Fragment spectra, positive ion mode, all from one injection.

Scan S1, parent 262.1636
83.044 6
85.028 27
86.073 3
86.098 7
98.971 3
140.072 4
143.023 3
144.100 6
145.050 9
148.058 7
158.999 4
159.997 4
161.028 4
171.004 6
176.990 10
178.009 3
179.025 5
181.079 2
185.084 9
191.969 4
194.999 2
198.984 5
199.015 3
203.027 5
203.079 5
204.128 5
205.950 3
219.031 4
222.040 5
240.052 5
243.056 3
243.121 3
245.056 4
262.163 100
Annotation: Fragment formulas: 144.100 C7H14NO2+, 85.028 C4H5O2+. acylcarnitine; CAR 5:0;O; C12H23NO5; [M+H]+. Observed at 1.0 min.

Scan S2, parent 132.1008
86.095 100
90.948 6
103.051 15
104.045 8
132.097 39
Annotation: Ion C6H14NO2+, likely [M+H]+ of C6H13NO2; structure open. Observed at 1.0 min.
Possible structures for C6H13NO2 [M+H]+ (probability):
30% Isoleucine, CCC(C)C(N)C(=O)O
4% Leucine, CC(C)CC(N)C(=O)O
66% not listed

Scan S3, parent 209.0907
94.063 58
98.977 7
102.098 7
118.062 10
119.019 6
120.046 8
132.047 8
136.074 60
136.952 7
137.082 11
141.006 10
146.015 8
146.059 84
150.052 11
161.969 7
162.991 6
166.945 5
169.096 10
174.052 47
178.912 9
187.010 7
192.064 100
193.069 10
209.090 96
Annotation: Assigned ions: 192.064 C10H10NO3+, 146.059 C9H8NO+. C10H12N2O3, seen as [M+H]+; assigned to Kynurenine, Nc1ccccc1C(=O)CC(N)C(=O)O. Observed at 0.8 min.
Possible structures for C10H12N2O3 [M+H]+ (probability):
94% Kynurenine, Nc1ccccc1C(=O)CC(N)C(=O)O
6% not listed

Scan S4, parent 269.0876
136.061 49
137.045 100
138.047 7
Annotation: C10H12N4O5, seen as [M+H]+; assigned to Inosine, O=c1nc[nH]c2c1ncn2C1OC(CO)C(O)C1O. Likely class: Purine nucleosides. Observed at 1.0 min.
Possible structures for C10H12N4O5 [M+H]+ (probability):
91% Inosine, O=c1nc[nH]c2c1ncn2C1OC(CO)C(O)C1O
9% not listed

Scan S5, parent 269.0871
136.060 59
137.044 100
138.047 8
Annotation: C10H12N4O5, seen as [M+H]+; assigned to Inosine, O=c1nc[nH]c2c1ncn2C1OC(CO)C(O)C1O. Observed at 0.9 min.
Possible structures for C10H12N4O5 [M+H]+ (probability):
91% Inosine, O=c1nc[nH]c2c1ncn2C1OC(CO)C(O)C1O
9% not listed

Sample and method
Species: Mus musculus
Mass spectrometer: Bruker impact HD (Q-TOF)
Study design: Untargeted metabolomics of maternal and fetal samples from mice at embryonic day 15.5 in a maternal immune stimulation (MIA) pregnancy model.
This injection: time: embryonic day 15.5
Study: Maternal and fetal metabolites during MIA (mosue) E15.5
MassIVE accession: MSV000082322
